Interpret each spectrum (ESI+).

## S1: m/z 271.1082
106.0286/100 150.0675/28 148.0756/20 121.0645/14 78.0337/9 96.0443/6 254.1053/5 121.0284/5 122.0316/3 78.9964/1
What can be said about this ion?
Ion C15H15N2O3+, likely [M+H]+ of C15H14N2O3; structure open. Retention time: 6.0 min.
Ranked candidates for C15H14N2O3 [M+H]+: N-[2-(4-methoxyphenyl)-2-oxoethyl]pyridine-3-carboxamide, COc1ccc(C(=O)CNC(=O)c2cccnc2)cc1: 12%; N-[2-(3-methoxyphenyl)-2-oxoethyl]pyridine-3-carboxamide, COc1cccc(C(=O)CNC(=O)c2cccnc2)c1: 5%; none of these: 83%
Fragment ions: m/z 150.0675 C9H10O2+•; m/z 148.0756 C9H10NO+ (loss of C6H5NO2); m/z 121.0645 C8H9O+ (loss of C7H6N2O2); m/z 121.0284 C7H5O2+ (loss of C8H10N2O); m/z 106.0286 C6H4NO+ (loss of C9H11NO2); m/z 96.0443 C5H6NO+ (loss of C10H9NO2); m/z 78.0337 C5H4N+ (loss of C10H11NO3)

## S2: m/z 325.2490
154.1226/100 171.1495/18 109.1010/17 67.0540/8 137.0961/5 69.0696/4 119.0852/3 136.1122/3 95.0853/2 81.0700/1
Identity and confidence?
Ion C18H33N2O3+, likely [M+H]+ of C18H32N2O3; structure open. Retention time: 6.1 min.
Fragment ions: m/z 171.1495 C9H19N2O+ (loss of C9H14O2); m/z 154.1226 C9H16NO+ (loss of C9H17NO2); m/z 137.0961 C9H13O+ (loss of C9H20N2O2); m/z 109.1010 C8H13+; m/z 69.0696 C5H9+; m/z 67.0540 C5H7+

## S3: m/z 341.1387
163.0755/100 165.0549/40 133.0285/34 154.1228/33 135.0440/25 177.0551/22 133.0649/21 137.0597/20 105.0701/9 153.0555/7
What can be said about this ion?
Ion formula C20H21O5+; adduct and structure open. Retention time: 6.1 min.
Ranked candidates for C20H20O5 [M+H]+: Futoenone, COC1=CC23CC(CC(c4ccc5c(c4)OCO5)C2C)OC3=CC1=O: 6%; Burchellin, C=CCC12C=C(OC)C(=O)C=C1OC(c1ccc3c(c1)OCO3)C2C: 4%; C=CCC12C(=O)C=C(OC)C(=O)C1C(c1ccc3c(c1)OCO3)C2C: 3%; none of these: 87%
Fragment ions: m/z 177.0551 C10H9O3+ (loss of C10H12O2); m/z 165.0549 C9H9O3+ (loss of C11H12O2); m/z 163.0755 C10H11O2+ (loss of C10H10O3); m/z 137.0597 C8H9O2+; m/z 135.0440 C8H7O2+; m/z 133.0649 C9H9O+; m/z 133.0285 C8H5O2+; m/z 105.0701 C8H9+

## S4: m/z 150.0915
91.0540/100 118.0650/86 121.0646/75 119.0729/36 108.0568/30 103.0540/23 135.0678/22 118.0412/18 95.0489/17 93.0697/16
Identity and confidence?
Ion formula C9H12NO+; adduct and structure open. Retention time: 6.1 min.
Fragment ions: m/z 135.0678 C8H9NO+•; m/z 121.0646 C8H9O+ (loss of CH3N); m/z 119.0729 C8H9N+•; m/z 118.0650 C8H8N+ (loss of CH4O); m/z 118.0412 C8H6O+•; m/z 108.0568 C7H8O+•; m/z 103.0540 C8H7+ (loss of CH5NO); m/z 95.0489 C6H7O+ (loss of C3H5N); m/z 93.0697 C7H9+ (loss of C2H3NO); m/z 91.0540 C7H7+ (loss of C2H5NO)

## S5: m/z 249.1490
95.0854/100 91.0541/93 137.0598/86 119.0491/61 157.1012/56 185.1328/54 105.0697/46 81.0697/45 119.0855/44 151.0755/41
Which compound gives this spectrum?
Ion formula C15H21O3+; adduct and structure open. Retention time: 6.2 min.
Fragment ions: m/z 185.1328 C14H17+ (loss of CH2O2 + H2O); m/z 157.1012 C12H13+ (loss of C3H8O3); m/z 151.0755 C9H11O2+ (loss of C6H10O); m/z 137.0598 C8H9O2+ (loss of C7H12O); m/z 119.0855 C9H11+ (loss of C6H10O3); m/z 119.0491 C8H7O+ (loss of C7H14O2); m/z 105.0697 C8H9+ (loss of C7H12O3); m/z 95.0854 C7H11+ (loss of C8H10O3); m/z 91.0541 C7H7+ (loss of C8H14O3); m/z 81.0697 C6H9+ (loss of C9H12O3)

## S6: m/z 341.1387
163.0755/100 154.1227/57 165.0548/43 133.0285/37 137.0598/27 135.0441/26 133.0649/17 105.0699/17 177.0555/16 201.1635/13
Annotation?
Ion formula C20H21O5+; adduct and structure open. Retention time: 6.2 min.
Ranked candidates for C20H20O5 [M+H]+: Futoenone, COC1=CC23CC(CC(c4ccc5c(c4)OCO5)C2C)OC3=CC1=O: 5%; Burchellin, C=CCC12C=C(OC)C(=O)C=C1OC(c1ccc3c(c1)OCO3)C2C: 4%; C=CCC12C(=O)C=C(OC)C(=O)C1C(c1ccc3c(c1)OCO3)C2C: 3%; none of these: 88%
Fragment ions: m/z 165.0548 C9H9O3+ (loss of C11H12O2); m/z 163.0755 C10H11O2+ (loss of C10H10O3); m/z 137.0598 C8H9O2+; m/z 135.0441 C8H7O2+; m/z 133.0649 C9H9O+; m/z 133.0285 C8H5O2+; m/z 105.0699 C8H9+

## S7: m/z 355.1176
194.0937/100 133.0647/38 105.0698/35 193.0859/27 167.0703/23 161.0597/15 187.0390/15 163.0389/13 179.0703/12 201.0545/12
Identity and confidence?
Ion C20H19O6+, likely [M+H]+ of C20H18O6; structure open. Retention time: 6.3 min.
Fragment ions: m/z 201.0545 C12H9O3+ (loss of C8H10O3); m/z 194.0937 C11H14O3+•; m/z 193.0859 C11H13O3+ (loss of C9H6O3); m/z 187.0390 C11H7O3+ (loss of C9H12O3); m/z 179.0703 C10H11O3+ (loss of C10H8O3); m/z 167.0703 C9H11O3+ (loss of C11H8O3); m/z 163.0389 C9H7O3+ (loss of C11H12O3); m/z 161.0597 C10H9O2+ (loss of C10H10O4); m/z 133.0647 C9H9O+; m/z 105.0698 C8H9+

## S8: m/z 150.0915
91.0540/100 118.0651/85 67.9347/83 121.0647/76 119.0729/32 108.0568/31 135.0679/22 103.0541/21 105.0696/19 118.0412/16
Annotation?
Ion formula C9H12NO+; adduct and structure open. Retention time: 6.3 min.
Fragment ions: m/z 135.0679 C8H9NO+•; m/z 121.0647 C8H9O+ (loss of CH3N); m/z 119.0729 C8H9N+•; m/z 118.0651 C8H8N+ (loss of CH4O); m/z 118.0412 C8H6O+•; m/z 108.0568 C7H8O+•; m/z 105.0696 C8H9+ (loss of CH3NO); m/z 103.0541 C8H7+ (loss of CH5NO); m/z 91.0540 C7H7+ (loss of C2H5NO)

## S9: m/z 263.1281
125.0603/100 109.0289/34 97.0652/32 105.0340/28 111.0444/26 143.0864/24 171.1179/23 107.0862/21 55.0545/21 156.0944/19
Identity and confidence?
Ion C15H19O4+, likely [M+H]+ of C15H18O4; structure open. Retention time: 6.5 min.
Fragment ions: m/z 125.0603 C7H9O2+ (loss of C8H10O2); m/z 111.0444 C6H7O2+ (loss of C9H12O2); m/z 109.0289 C6H5O2+ (loss of C9H14O2); m/z 107.0862 C8H11+ (loss of C7H8O4); m/z 105.0340 C7H5O+ (loss of C8H14O3); m/z 97.0652 C6H9O+ (loss of C9H10O3); m/z 55.0545 C4H7+

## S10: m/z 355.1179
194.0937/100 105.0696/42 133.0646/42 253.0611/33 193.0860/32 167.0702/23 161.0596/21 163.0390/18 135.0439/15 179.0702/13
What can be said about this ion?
Ion C20H19O6+, likely [M+H]+ of C20H18O6; structure open. Retention time: 6.6 min.
Fragment ions: m/z 194.0937 C11H14O3+•; m/z 193.0860 C11H13O3+ (loss of C9H6O3); m/z 179.0702 C10H11O3+ (loss of C10H8O3); m/z 167.0702 C9H11O3+ (loss of C11H8O3); m/z 163.0390 C9H7O3+ (loss of C11H12O3); m/z 161.0596 C10H9O2+ (loss of C10H10O4); m/z 135.0439 C8H7O2+; m/z 133.0646 C9H9O+; m/z 105.0696 C8H9+

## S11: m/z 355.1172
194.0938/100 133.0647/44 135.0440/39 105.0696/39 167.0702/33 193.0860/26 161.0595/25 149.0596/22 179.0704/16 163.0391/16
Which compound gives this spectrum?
Ion C20H19O6+, likely [M+H]+ of C20H18O6; structure open. Retention time: 6.7 min.
Fragment ions: m/z 194.0938 C11H14O3+•; m/z 193.0860 C11H13O3+ (loss of C9H6O3); m/z 179.0704 C10H11O3+ (loss of C10H8O3); m/z 167.0702 C9H11O3+ (loss of C11H8O3); m/z 163.0391 C9H7O3+ (loss of C11H12O3); m/z 161.0595 C10H9O2+ (loss of C10H10O4); m/z 149.0596 C9H9O2+; m/z 135.0440 C8H7O2+; m/z 133.0647 C9H9O+; m/z 105.0696 C8H9+

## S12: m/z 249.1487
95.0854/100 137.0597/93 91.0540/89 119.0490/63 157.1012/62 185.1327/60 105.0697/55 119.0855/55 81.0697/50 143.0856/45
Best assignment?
Ion formula C15H21O3+; adduct and structure open. Retention time: 6.7 min.
Fragment ions: m/z 185.1327 C14H17+ (loss of CH2O2 + H2O); m/z 157.1012 C12H13+ (loss of C3H8O3); m/z 143.0856 C11H11+ (loss of C4H10O3); m/z 137.0597 C8H9O2+ (loss of C7H12O); m/z 119.0855 C9H11+ (loss of C6H10O3); m/z 119.0490 C8H7O+ (loss of C7H14O2); m/z 105.0697 C8H9+ (loss of C7H12O3); m/z 95.0854 C7H11+ (loss of C8H10O3); m/z 91.0540 C7H7+ (loss of C8H14O3); m/z 81.0697 C6H9+ (loss of C9H12O3)

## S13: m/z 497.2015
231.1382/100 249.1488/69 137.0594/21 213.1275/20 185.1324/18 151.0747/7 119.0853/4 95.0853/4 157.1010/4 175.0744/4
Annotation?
Ion formula C24H33O11+; adduct and structure open. Retention time: 6.7 min.
Fragment ions: m/z 249.1488 C15H21O3+; m/z 231.1382 C15H19O2+; m/z 213.1275 C15H17O+; m/z 185.1324 C14H17+; m/z 151.0747 C9H11O2+; m/z 137.0594 C8H9O2+; m/z 119.0853 C9H11+; m/z 95.0853 C7H11+

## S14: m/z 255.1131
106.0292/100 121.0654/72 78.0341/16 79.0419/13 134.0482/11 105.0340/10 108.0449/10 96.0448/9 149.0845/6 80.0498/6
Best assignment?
Ion formula C15H15N2O2+; adduct and structure open. Retention time: 6.7 min.
Fragment ions: m/z 121.0654 C8H9O+ (loss of C7H6N2O); m/z 108.0449 C6H6NO+ (loss of C9H9NO); m/z 106.0292 C6H4NO+ (loss of C9H11NO); m/z 105.0340 C7H5O+ (loss of C8H10N2O); m/z 96.0448 C5H6NO+ (loss of C10H9NO); m/z 80.0498 C5H6N+ (loss of C10H9NO2); m/z 79.0419 C5H5N+•; m/z 78.0341 C5H4N+ (loss of C10H11NO2)

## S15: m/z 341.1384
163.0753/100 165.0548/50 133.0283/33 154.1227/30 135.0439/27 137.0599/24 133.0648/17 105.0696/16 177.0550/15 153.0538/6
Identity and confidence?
Ion formula C20H21O5+; adduct and structure open. Retention time: 6.7 min.
Fragment ions: m/z 177.0550 C10H9O3+ (loss of C10H12O2); m/z 165.0548 C9H9O3+ (loss of C11H12O2); m/z 163.0753 C10H11O2+ (loss of C10H10O3); m/z 153.0538 C8H9O3+ (loss of C12H12O2); m/z 137.0599 C8H9O2+; m/z 135.0439 C8H7O2+; m/z 133.0648 C9H9O+; m/z 133.0283 C8H5O2+; m/z 105.0696 C8H9+

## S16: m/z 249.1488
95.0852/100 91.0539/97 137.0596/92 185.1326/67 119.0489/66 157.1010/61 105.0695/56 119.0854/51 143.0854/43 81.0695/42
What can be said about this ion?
Ion formula C15H21O3+; adduct and structure open. Retention time: 6.8 min.
Fragment ions: m/z 185.1326 C14H17+ (loss of CH2O2 + H2O); m/z 157.1010 C12H13+ (loss of C3H8O3); m/z 143.0854 C11H11+ (loss of C4H10O3); m/z 137.0596 C8H9O2+ (loss of C7H12O); m/z 119.0854 C9H11+ (loss of C6H10O3); m/z 119.0489 C8H7O+ (loss of C7H14O2); m/z 105.0695 C8H9+ (loss of C7H12O3); m/z 95.0852 C7H11+ (loss of C8H10O3); m/z 91.0539 C7H7+ (loss of C8H14O3); m/z 81.0695 C6H9+ (loss of C9H12O3)

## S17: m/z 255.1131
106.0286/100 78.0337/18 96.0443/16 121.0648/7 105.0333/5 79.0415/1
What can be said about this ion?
Ion formula C15H15N2O2+; adduct and structure open. Retention time: 6.9 min.
Fragment ions: m/z 121.0648 C8H9O+ (loss of C7H6N2O); m/z 106.0286 C6H4NO+ (loss of C9H11NO); m/z 105.0333 C7H5O+ (loss of C8H10N2O); m/z 96.0443 C5H6NO+ (loss of C10H9NO); m/z 78.0337 C5H4N+ (loss of C10H11NO2)

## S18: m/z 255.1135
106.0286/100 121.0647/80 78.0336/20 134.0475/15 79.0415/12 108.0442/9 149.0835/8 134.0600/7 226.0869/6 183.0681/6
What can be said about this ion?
Ion formula C15H15N2O2+; adduct and structure open. Retention time: 7.0 min.
Fragment ions: m/z 134.0600 C8H8NO+ (loss of C7H7NO); m/z 134.0475 C7H6N2O+•; m/z 121.0647 C8H9O+ (loss of C7H6N2O); m/z 108.0442 C6H6NO+ (loss of C9H9NO); m/z 106.0286 C6H4NO+ (loss of C9H11NO); m/z 79.0415 C5H5N+•; m/z 78.0336 C5H4N+ (loss of C10H11NO2)

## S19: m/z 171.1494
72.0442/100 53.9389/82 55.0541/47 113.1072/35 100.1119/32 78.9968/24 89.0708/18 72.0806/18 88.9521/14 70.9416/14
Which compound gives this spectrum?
Ion C9H19N2O+, likely [M+H]+ of C9H18N2O; structure open. Retention time: 7.2 min.
Ranked candidates for C9H18N2O [M+H]+: 3-Cyclohexyl-1,1-dimethylurea, CN(C)C(=O)NC1CCCCC1: 11%; none of these: 89%
Fragment ions: m/z 113.1072 C6H13N2+ (loss of C3H6O); m/z 100.1119 C6H14N+ (loss of C3H5NO); m/z 89.0708 C3H9N2O+ (loss of C6H10); m/z 72.0806 C4H10N+ (loss of C5H9NO); m/z 72.0442 C3H6NO+ (loss of C6H13N); m/z 55.0541 C4H7+ (loss of C5H12N2O)

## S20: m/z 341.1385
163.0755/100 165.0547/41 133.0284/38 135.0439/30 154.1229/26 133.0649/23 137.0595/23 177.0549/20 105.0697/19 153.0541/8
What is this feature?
Ion formula C20H21O5+; adduct and structure open. Retention time: 7.2 min.
Ranked candidates for C20H20O5 [M+H]+: Futoenone, COC1=CC23CC(CC(c4ccc5c(c4)OCO5)C2C)OC3=CC1=O: 6%; Burchellin, C=CCC12C=C(OC)C(=O)C=C1OC(c1ccc3c(c1)OCO3)C2C: 4%; C=CCC12C(=O)C=C(OC)C(=O)C1C(c1ccc3c(c1)OCO3)C2C: 3%; none of these: 87%
Fragment ions: m/z 177.0549 C10H9O3+ (loss of C10H12O2); m/z 165.0547 C9H9O3+ (loss of C11H12O2); m/z 163.0755 C10H11O2+ (loss of C10H10O3); m/z 153.0541 C8H9O3+ (loss of C12H12O2); m/z 137.0595 C8H9O2+; m/z 135.0439 C8H7O2+; m/z 133.0649 C9H9O+; m/z 133.0284 C8H5O2+; m/z 105.0697 C8H9+

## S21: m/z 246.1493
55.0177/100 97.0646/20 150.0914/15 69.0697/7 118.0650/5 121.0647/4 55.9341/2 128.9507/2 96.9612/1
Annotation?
Ion formula C15H20NO2+; adduct and structure open. Class: Phenol ethers. Retention time: 7.2 min.
Fragment ions: m/z 150.0914 C9H12NO+ (loss of C6H8O); m/z 118.0650 C8H8N+ (loss of C7H12O2); m/z 97.0646 C6H9O+ (loss of C9H11NO); m/z 69.0697 C5H9+ (loss of C10H11NO2); m/z 55.0177 C3H3O+ (loss of C12H17NO)

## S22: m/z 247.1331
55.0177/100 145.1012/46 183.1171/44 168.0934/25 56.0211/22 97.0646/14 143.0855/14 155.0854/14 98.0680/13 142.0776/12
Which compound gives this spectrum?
Ion formula C15H19O3+; adduct and structure open. This ion alone may not settle the call. Retention time: 7.2 min.
Fragment ions: m/z 183.1171 C14H15+ (loss of CH2O2 + H2O); m/z 168.0934 C13H12+•; m/z 155.0854 C12H11+ (loss of C3H8O3); m/z 145.1012 C11H13+ (loss of C4H6O3); m/z 143.0855 C11H11+ (loss of C4H8O3); m/z 142.0776 C11H10+•; m/z 97.0646 C6H9O+ (loss of C9H10O2); m/z 55.0177 C3H3O+ (loss of C12H16O2)

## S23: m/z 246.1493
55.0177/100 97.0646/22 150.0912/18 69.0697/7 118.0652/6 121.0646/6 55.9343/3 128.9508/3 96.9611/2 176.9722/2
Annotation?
Ion formula C15H20NO2+; adduct and structure open. Retention time: 7.3 min.
Fragment ions: m/z 150.0912 C9H12NO+ (loss of C6H8O); m/z 121.0646 C8H9O+ (loss of C7H11NO); m/z 118.0652 C8H8N+ (loss of C7H12O2); m/z 97.0646 C6H9O+ (loss of C9H11NO); m/z 69.0697 C5H9+ (loss of C10H11NO2); m/z 55.0177 C3H3O+ (loss of C12H17NO)

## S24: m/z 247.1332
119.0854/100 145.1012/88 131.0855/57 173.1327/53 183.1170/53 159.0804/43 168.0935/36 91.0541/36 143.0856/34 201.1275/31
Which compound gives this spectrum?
Ion formula C15H19O3+; adduct and structure open. Retention time: 7.3 min.
Fragment ions: m/z 201.1275 C14H17O+ (loss of CH2O2); m/z 183.1170 C14H15+ (loss of CH2O2 + H2O); m/z 173.1327 C13H17+ (loss of C2H2O3); m/z 168.0935 C13H12+•; m/z 159.0804 C11H11O+ (loss of C4H8O2); m/z 145.1012 C11H13+ (loss of C4H6O3); m/z 143.0856 C11H11+ (loss of C4H8O3); m/z 131.0855 C10H11+ (loss of C5H8O3); m/z 119.0854 C9H11+ (loss of C6H8O3); m/z 91.0541 C7H7+ (loss of C8H12O3)

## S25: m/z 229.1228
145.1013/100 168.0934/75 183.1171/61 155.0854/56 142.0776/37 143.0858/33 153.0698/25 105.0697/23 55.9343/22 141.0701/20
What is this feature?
Ion formula C15H17O2+; adduct and structure open. Retention time: 7.4 min.
Fragment ions: m/z 183.1171 C14H15+ (loss of CH2O2); m/z 168.0934 C13H12+•; m/z 155.0854 C12H11+ (loss of C3H6O2); m/z 153.0698 C12H9+ (loss of C3H8O2); m/z 145.1013 C11H13+ (loss of C4H4O2); m/z 143.0858 C11H11+ (loss of C4H6O2); m/z 142.0776 C11H10+•; m/z 141.0701 C11H9+ (loss of C4H8O2); m/z 105.0697 C8H9+ (loss of C7H8O2)

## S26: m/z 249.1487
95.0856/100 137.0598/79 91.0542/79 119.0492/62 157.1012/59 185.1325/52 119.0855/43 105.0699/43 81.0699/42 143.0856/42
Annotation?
Ion formula C15H21O3+; adduct and structure open. Retention time: 7.6 min.
Fragment ions: m/z 185.1325 C14H17+ (loss of CH2O2 + H2O); m/z 157.1012 C12H13+ (loss of C3H8O3); m/z 143.0856 C11H11+ (loss of C4H10O3); m/z 137.0598 C8H9O2+ (loss of C7H12O); m/z 119.0855 C9H11+ (loss of C6H10O3); m/z 119.0492 C8H7O+ (loss of C7H14O2); m/z 105.0699 C8H9+ (loss of C7H12O3); m/z 95.0856 C7H11+ (loss of C8H10O3); m/z 91.0542 C7H7+ (loss of C8H14O3); m/z 81.0699 C6H9+ (loss of C9H12O3)

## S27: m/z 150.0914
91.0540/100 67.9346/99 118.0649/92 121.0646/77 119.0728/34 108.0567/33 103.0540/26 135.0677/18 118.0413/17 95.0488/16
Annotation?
Ion formula C9H12NO+; adduct and structure open. Possibly formed in the source. Retention time: 7.6 min.
Fragment ions: m/z 135.0677 C8H9NO+•; m/z 121.0646 C8H9O+ (loss of CH3N); m/z 119.0728 C8H9N+•; m/z 118.0649 C8H8N+ (loss of CH4O); m/z 118.0413 C8H6O+•; m/z 108.0567 C7H8O+•; m/z 103.0540 C8H7+ (loss of CH5NO); m/z 95.0488 C6H7O+ (loss of C3H5N); m/z 91.0540 C7H7+ (loss of C2H5NO)

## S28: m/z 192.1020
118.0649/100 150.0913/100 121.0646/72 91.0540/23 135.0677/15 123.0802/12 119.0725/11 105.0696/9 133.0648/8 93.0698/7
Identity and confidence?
Ion formula C11H14NO2+; adduct and structure open. Retention time: 7.6 min.
Fragment ions: m/z 150.0913 C9H12NO+ (loss of C2H2O); m/z 135.0677 C8H9NO+•; m/z 133.0648 C9H9O+ (loss of C2H5NO); m/z 123.0802 C8H11O+ (loss of C3H3NO); m/z 121.0646 C8H9O+ (loss of C3H5NO); m/z 119.0725 C8H9N+•; m/z 118.0649 C8H8N+ (loss of C3H6O2); m/z 105.0696 C8H9+ (loss of C3H5NO2); m/z 93.0698 C7H9+ (loss of C4H5NO2); m/z 91.0540 C7H7+ (loss of C4H7NO2)

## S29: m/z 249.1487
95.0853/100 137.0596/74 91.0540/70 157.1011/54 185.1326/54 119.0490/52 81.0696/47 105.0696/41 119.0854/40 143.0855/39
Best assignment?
Ion formula C15H21O3+; adduct and structure open. Retention time: 7.6 min.
Fragment ions: m/z 185.1326 C14H17+ (loss of CH2O2 + H2O); m/z 157.1011 C12H13+ (loss of C3H8O3); m/z 143.0855 C11H11+ (loss of C4H10O3); m/z 137.0596 C8H9O2+ (loss of C7H12O); m/z 119.0854 C9H11+ (loss of C6H10O3); m/z 119.0490 C8H7O+ (loss of C7H14O2); m/z 105.0696 C8H9+ (loss of C7H12O3); m/z 95.0853 C7H11+ (loss of C8H10O3); m/z 91.0540 C7H7+ (loss of C8H14O3); m/z 81.0696 C6H9+ (loss of C9H12O3)

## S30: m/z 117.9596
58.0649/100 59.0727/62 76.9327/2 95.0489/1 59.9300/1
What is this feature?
No confident match or formula. Retention time: 7.7 min.

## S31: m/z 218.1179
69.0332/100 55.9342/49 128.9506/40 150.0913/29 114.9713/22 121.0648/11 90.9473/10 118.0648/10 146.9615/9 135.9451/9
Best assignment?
Ion formula C13H16NO2+; adduct and structure open. Class: Phenol ethers. Retention time: 8.0 min.
Ranked candidates for C13H17NO3 [M+H-H2O]+: COc1ccc(C(O)CNC(=O)C2CC2)cc1: 7%; COc1ccccc1C(O)CNC(=O)C1CC1: 3%; none of these: 90%
Fragment ions: m/z 150.0913 C9H12NO+ (loss of C4H4O); m/z 121.0648 C8H9O+ (loss of C5H7NO); m/z 118.0648 C8H8N+ (loss of C5H8O2); m/z 69.0332 C4H5O+ (loss of C9H11NO)

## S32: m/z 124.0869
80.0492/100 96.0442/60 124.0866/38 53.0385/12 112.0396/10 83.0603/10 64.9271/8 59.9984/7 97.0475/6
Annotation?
Ion C6H10N3+, likely [M+H]+ of C6H9N3; structure open. Retention time: 8.2 min.
Ranked candidates for C6H9N3 [M+H]+: benzene-1,3,5-triamine, Nc1cc(N)cc(N)c1: 12%; 2,5-dimethylpyrimidin-4-amine, Cc1ncc(C)c(N)n1: 5%; 2-amino-4,6-dimethylpyrimidine, Cc1cc(C)nc(N)n1: 4%; none of these: 79%
Fragment ions: m/z 124.0866 C6H10N3+ (precursor); m/z 83.0603 C4H7N2+ (loss of C2H3N); m/z 80.0492 C5H6N+ (loss of CH4N2); m/z 53.0385 C4H5+ (loss of C2H5N3)

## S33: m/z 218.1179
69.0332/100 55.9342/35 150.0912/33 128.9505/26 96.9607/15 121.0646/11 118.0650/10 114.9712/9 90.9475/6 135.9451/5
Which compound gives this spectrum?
Ion formula C13H16NO2+; adduct and structure open. Class: Phenol ethers. Retention time: 8.3 min.
Ranked candidates for C13H17NO3 [M+H-H2O]+: COc1ccc(C(O)CNC(=O)C2CC2)cc1: 7%; COc1ccccc1C(O)CNC(=O)C1CC1: 3%; none of these: 90%
Fragment ions: m/z 150.0912 C9H12NO+ (loss of C4H4O); m/z 121.0646 C8H9O+ (loss of C5H7NO); m/z 118.0650 C8H8N+ (loss of C5H8O2); m/z 69.0332 C4H5O+ (loss of C9H11NO)

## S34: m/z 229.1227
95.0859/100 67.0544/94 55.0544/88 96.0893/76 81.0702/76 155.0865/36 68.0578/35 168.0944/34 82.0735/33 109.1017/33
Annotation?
Ion formula C15H17O2+; adduct and structure open. Retention time: 8.4 min.
Fragment ions: m/z 109.1017 C8H13+ (loss of C7H4O2); m/z 95.0859 C7H11+ (loss of C8H6O2); m/z 81.0702 C6H9+ (loss of C9H8O2); m/z 67.0544 C5H7+ (loss of C10H10O2); m/z 55.0544 C4H7+ (loss of C11H10O2)

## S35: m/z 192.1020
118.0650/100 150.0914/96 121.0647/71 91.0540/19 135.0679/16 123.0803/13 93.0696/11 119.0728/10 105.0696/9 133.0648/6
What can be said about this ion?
Ion formula C11H14NO2+; adduct and structure open. Retention time: 8.4 min.
Fragment ions: m/z 150.0914 C9H12NO+ (loss of C2H2O); m/z 135.0679 C8H9NO+•; m/z 133.0648 C9H9O+ (loss of C2H5NO); m/z 123.0803 C8H11O+ (loss of C3H3NO); m/z 121.0647 C8H9O+ (loss of C3H5NO); m/z 118.0650 C8H8N+ (loss of C3H6O2); m/z 105.0696 C8H9+ (loss of C3H5NO2); m/z 93.0696 C7H9+ (loss of C4H5NO2); m/z 91.0540 C7H7+ (loss of C4H7NO2)

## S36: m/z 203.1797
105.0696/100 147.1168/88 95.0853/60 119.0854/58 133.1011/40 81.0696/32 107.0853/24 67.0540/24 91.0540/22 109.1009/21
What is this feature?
Ion formula C15H23+; adduct and structure open. Retention time: 8.4 min.
Fragment ions: m/z 147.1168 C11H15+ (loss of C4H8); m/z 133.1011 C10H13+ (loss of C5H10); m/z 119.0854 C9H11+ (loss of C6H12); m/z 109.1009 C8H13+ (loss of C7H10); m/z 107.0853 C8H11+ (loss of C7H12); m/z 105.0696 C8H9+ (loss of C7H14); m/z 95.0853 C7H11+ (loss of C8H12); m/z 91.0540 C7H7+ (loss of C8H16); m/z 81.0696 C6H9+ (loss of C9H14); m/z 67.0540 C5H7+ (loss of C10H16)

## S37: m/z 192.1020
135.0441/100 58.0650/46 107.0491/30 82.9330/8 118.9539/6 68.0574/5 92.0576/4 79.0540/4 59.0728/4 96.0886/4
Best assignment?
Ion formula C11H14NO2+; adduct and structure open. Retention time: 8.4 min.
Fragment ions: m/z 135.0441 C8H7O2+ (loss of C3H7N); m/z 107.0491 C7H7O+ (loss of C4H7NO); m/z 79.0540 C6H7+ (loss of C5H7NO2); m/z 58.0650 C3H8N+ (loss of C8H6O2)

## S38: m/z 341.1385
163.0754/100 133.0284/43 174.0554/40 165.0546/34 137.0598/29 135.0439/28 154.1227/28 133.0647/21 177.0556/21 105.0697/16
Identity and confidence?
Ion formula C20H21O5+; adduct and structure open. Retention time: 8.4 min.
Ranked candidates for C20H20O5 [M+H]+: Futoenone, COC1=CC23CC(CC(c4ccc5c(c4)OCO5)C2C)OC3=CC1=O: 6%; Burchellin, C=CCC12C=C(OC)C(=O)C=C1OC(c1ccc3c(c1)OCO3)C2C: 4%; C=CCC12C(=O)C=C(OC)C(=O)C1C(c1ccc3c(c1)OCO3)C2C: 3%; none of these: 87%
Fragment ions: m/z 165.0546 C9H9O3+ (loss of C11H12O2); m/z 163.0754 C10H11O2+ (loss of C10H10O3); m/z 137.0598 C8H9O2+; m/z 135.0439 C8H7O2+; m/z 133.0647 C9H9O+; m/z 133.0284 C8H5O2+; m/z 105.0697 C8H9+

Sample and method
Sample origin: Piper
Instrument: Orbitrap ID-X
Preparation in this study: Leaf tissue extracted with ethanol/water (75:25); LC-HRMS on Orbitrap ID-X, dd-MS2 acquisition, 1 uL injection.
Extract: ethanol/water 75:25
Method: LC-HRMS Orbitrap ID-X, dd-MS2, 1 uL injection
Material: leaf
Dataset: Piper Plants LC-HRMS Screening
Repository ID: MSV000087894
